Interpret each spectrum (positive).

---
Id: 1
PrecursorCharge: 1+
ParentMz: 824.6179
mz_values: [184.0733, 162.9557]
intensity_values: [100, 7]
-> Composition C47H87NO8P+; not identified further. Likely class: Glycerophospholipids. Estimated probability 0.99.
Fragment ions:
184.0733 C5H15NO4P+

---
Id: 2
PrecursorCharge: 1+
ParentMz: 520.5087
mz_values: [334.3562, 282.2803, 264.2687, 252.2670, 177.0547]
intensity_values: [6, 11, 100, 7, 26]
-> [M+H-H2O]+ of Cer 18:1;O2/16:0, C34H67NO3 (rule-based lipid annotation).
Fragment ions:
282.2803 C18H36NO+
264.2687 C18H34N+

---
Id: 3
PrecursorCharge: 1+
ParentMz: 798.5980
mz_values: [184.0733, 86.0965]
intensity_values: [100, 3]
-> Tentative composition C45H85NO8P+.
Fragment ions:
184.0733 C5H15NO4P+

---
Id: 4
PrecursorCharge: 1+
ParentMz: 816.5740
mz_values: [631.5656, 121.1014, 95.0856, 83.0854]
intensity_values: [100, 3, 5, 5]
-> Fragments are those of a phosphatidylserine. Mass fits PS 38:2, C44H82NO10P, as [M+H]+. Only the total of carbons and double bonds is known.
Fragment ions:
631.5656 C41H75O4+
95.0856 C7H11+
83.0854 C6H11+

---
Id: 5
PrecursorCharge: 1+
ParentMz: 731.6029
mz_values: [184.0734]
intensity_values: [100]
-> Lipid: SM 36:1;O2 (C41H83N2O6P, [M+H]+).
Fragment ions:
184.0734 C5H15NO4P+

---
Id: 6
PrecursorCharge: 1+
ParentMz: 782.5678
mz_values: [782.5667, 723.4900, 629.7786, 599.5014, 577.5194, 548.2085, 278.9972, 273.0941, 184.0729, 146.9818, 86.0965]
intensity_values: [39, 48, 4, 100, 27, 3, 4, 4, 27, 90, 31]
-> Composition C42H82NNaO8P+; not identified further. Likely class: Glycerophospholipids. Estimated probability 0.97.
Fragment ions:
782.5667 C42H82NNaO8P+ (precursor)
577.5194 C37H69O4+
146.9818 C2H5NaO4P+
86.0965 C5H12N+

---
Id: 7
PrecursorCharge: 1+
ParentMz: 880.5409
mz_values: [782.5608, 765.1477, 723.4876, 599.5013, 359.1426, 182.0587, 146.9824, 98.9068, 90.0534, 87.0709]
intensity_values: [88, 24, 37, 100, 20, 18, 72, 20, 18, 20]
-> Unassigned.

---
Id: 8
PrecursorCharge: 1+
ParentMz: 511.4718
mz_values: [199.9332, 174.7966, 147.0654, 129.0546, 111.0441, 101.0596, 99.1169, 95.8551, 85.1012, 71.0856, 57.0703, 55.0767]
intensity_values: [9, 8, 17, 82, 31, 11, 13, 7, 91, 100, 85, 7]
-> Composition C32H63O4+; not identified further. Likely class: Fatty Acyls. Estimated probability 0.98.
Fragment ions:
147.0654 C6H11O4+
129.0546 C6H9O3+
111.0441 C6H7O2+
101.0596 C5H9O2+
99.1169 C7H15+
85.1012 C6H13+
71.0856 C5H11+
57.0703 C4H9+

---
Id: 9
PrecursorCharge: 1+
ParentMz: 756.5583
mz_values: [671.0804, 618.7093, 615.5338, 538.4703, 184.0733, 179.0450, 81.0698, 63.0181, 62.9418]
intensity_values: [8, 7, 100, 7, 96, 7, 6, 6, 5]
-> Composition C42H79NO8P+; not identified further. Likely class: Glycerophospholipids. Estimated probability 1.00.
Fragment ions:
615.5338 C40H71O4+
184.0733 C5H15NO4P+
81.0698 C6H9+

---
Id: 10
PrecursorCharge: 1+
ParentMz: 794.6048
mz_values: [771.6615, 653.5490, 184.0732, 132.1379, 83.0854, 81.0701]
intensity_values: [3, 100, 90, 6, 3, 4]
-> Lipid: PC O-38:5 (C46H84NO7P, [M+H]+).
Fragment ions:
184.0732 C5H15NO4P+
132.1379 C7H18NO+
81.0701 C6H9+

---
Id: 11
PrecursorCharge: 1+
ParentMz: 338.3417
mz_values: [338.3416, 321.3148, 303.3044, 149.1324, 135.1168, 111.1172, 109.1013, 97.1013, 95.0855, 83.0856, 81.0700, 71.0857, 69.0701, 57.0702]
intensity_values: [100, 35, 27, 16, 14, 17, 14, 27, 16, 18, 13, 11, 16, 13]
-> Likely formula C22H43NO ([M+H]+, ion C22H44NO+). Likely class: Fatty Acyls. Estimated probability 0.97.
Fragment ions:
338.3416 C22H44NO+ (precursor)
321.3148 C22H41O+ (NH3 lost)
303.3044 C22H39+ (H2O + NH3 lost)
149.1324 C11H17+
135.1168 C10H15+
111.1172 C8H15+
109.1013 C8H13+
97.1013 C7H13+
95.0855 C7H11+
83.0856 C6H11+
81.0700 C6H9+
71.0857 C5H11+
69.0701 C5H9+
57.0702 C4H9+

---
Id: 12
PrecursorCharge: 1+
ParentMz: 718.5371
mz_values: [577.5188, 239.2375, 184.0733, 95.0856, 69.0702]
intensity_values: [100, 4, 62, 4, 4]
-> Composition C39H77NO8P+; not identified further. Likely class: Glycerophospholipids. Estimated probability 1.00.
Fragment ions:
577.5188 C37H69O4+
184.0733 C5H15NO4P+

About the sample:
Source: Homo sapiens
Acquired on: Thermo Q Exactive Orbitrap
Preparation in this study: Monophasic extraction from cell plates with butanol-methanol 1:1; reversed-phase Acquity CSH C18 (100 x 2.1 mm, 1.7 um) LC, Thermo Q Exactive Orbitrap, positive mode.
This injection: material: prostate cancer cells; strain: 22Rv1; genotype: THEM6 knockout 2 (CRISPR); extract: butanol-methanol 1:1; condition: 22rv1_T6_KO2
Study: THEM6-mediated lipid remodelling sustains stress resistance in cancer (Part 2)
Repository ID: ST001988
